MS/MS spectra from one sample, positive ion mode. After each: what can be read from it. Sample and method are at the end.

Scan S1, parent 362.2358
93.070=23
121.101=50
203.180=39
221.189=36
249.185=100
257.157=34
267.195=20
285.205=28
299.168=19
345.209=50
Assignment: Best ion formula, uncertain: C18H36NO4S+. (p = 0.78). Elutes at 4.5 min.
Annotated peaks: 93.070 C7H9+; 121.101 C9H13+; 203.180 C15H23+; 221.189 C15H25O+; 249.185 C16H25O2+; 257.157 C14H25O2S+; 267.195 C16H27O3+ loss of C2H9NOS; 285.205 C16H29O4+ loss of C2H7NS; 299.168 C16H27O3S+ loss of C2H9NO; 345.209 C18H33O4S+ loss of NH3

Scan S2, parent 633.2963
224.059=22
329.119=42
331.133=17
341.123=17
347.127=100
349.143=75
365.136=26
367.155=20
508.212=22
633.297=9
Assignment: Not annotated. Elutes at 5.1 min.

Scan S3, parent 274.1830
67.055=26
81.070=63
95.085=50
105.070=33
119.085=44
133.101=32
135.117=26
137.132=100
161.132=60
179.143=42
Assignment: Best ion formula, uncertain: C14H28NO2S+. (p = 0.71). Elutes at 4.6 min.
Annotated peaks: 67.055 C5H7+; 81.070 C6H9+; 95.085 C7H11+; 105.070 C8H9+; 119.085 C9H11+; 133.101 C10H13+; 135.117 C10H15+; 137.132 C10H17+; 161.132 C12H17+; 179.143 C12H19O+ loss of C2H9NOS

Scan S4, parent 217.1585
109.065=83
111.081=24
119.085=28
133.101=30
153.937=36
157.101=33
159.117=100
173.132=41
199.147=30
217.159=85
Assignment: Ion formula C15H21O+; adduct and structure open. (p = 0.99). Elutes at 6.4 min.
Annotated peaks: 109.065 C7H9O+; 111.081 C7H11O+; 119.085 C9H11+ loss of C6H10O; 133.101 C10H13+ loss of C5H8O; 157.101 C12H13+ loss of C3H8O; 159.117 C12H15+ loss of C3H6O; 173.132 C13H17+ loss of C2H4O; 199.147 C15H19+ loss of H2O; 217.159 precursor

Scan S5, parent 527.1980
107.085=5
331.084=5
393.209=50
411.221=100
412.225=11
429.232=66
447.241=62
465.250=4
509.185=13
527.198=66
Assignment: Not annotated. Elutes at 4.3 min.

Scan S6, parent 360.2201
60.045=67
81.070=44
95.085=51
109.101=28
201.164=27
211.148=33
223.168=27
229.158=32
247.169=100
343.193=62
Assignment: Best ion formula, uncertain: C18H34NO4S+. (p = 0.74). Elutes at 4.3 min.
Annotated peaks: 60.045 C2H6NO+; 81.070 C6H9+; 95.085 C7H11+; 109.101 C8H13+; 201.164 C15H21+; 211.148 C16H19+; 223.168 C14H23O2+; 229.158 C16H21O+; 247.169 C16H23O2+; 343.193 C18H31O4S+ loss of NH3

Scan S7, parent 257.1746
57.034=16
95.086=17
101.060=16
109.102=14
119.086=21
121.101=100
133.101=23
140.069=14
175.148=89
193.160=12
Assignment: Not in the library, but it fragments like Dodecanedioic acid (O=C(O)CCCCCCCCCCC(=O)O) offset by +26.0157 = +C2H2. Ion C14H25O4+, neutral C14H24O4. Treat the relationship as a lead only. Elutes at 4.3 min.
Annotated peaks: 57.034 C3H5O+; 95.086 C7H11+; 101.060 C5H9O2+; 109.102 C8H13+; 119.086 C9H11+; 121.101 C9H13+; 133.101 C10H13+; 175.148 C13H19+ loss of CH6O4

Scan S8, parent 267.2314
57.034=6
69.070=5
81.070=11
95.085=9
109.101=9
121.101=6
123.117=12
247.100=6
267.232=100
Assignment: Ion formula C17H31O2+; adduct and structure open. (p = 0.99). Elutes at 6.7 min.
Annotated peaks: 57.034 C3H5O+; 69.070 C5H9+; 81.070 C6H9+; 95.085 C7H11+; 109.101 C8H13+; 121.101 C9H13+; 123.117 C9H15+; 267.232 precursor

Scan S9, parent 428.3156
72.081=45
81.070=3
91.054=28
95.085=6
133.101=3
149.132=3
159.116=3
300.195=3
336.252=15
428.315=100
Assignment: Ion formula C27H42NO3+; adduct and structure open. (p = 1.00). Elutes at 4.9 min.
Annotated peaks: 72.081 C4H10N+; 81.070 C6H9+; 91.054 C7H7+; 95.085 C7H11+; 133.101 C10H13+; 149.132 C11H17+; 159.116 C12H15+; 300.195 C19H26NO2+; 336.252 C20H34NO3+ loss of C7H8; 428.315 precursor

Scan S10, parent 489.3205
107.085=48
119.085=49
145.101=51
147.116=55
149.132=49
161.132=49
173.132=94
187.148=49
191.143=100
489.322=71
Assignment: Ion C29H45O6+, likely [M+H]+ of C29H44O6; structure open. (p = 0.91). Elutes at 4.6 min.
Annotated peaks: 107.085 C8H11+; 119.085 C9H11+; 145.101 C11H13+; 147.116 C11H15+; 149.132 C11H17+; 161.132 C12H17+; 173.132 C13H17+; 187.148 C14H19+; 191.143 C13H19O+; 489.322 precursor
Possible structures for C29H44O6 [M+H]+ (probability): CC1(C)CCC2(C(=O)O)CCC3=C(CCC4C3(C)CCC3C4(C)CC(O)C(O)C3(C)C(=O)O)C2C1: 0.16; not listed: 0.84

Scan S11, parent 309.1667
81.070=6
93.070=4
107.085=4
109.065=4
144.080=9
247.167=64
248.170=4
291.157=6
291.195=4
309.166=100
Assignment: Ion C15H26NaO5+, likely [M+Na]+ of C15H26O5; structure open. (p = 0.93). Elutes at 4.2 min.
Annotated peaks: 81.070 C6H9+; 93.070 C7H9+; 107.085 C8H11+; 109.065 C7H9O+; 247.167 C14H24NaO2+ loss of CH2O3; 291.157 C15H24NaO4+ loss of H2O; 309.166 precursor

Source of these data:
Source: Mus musculus
Acquired on: Q Exactive
Study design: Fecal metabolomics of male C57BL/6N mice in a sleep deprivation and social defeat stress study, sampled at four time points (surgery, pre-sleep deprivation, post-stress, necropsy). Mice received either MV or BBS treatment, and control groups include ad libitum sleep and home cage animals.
Extract: methanol-water (1:1)
Strain: C57BL/6N
Latitude and longitude as deposited: 42.06 N, 87.67 W
Method: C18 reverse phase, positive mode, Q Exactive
Sleep: sleep deprivation
Material: stool
Treatment: BBS (control)
Time: surgery
Title: ONR Primary - Stool
Repository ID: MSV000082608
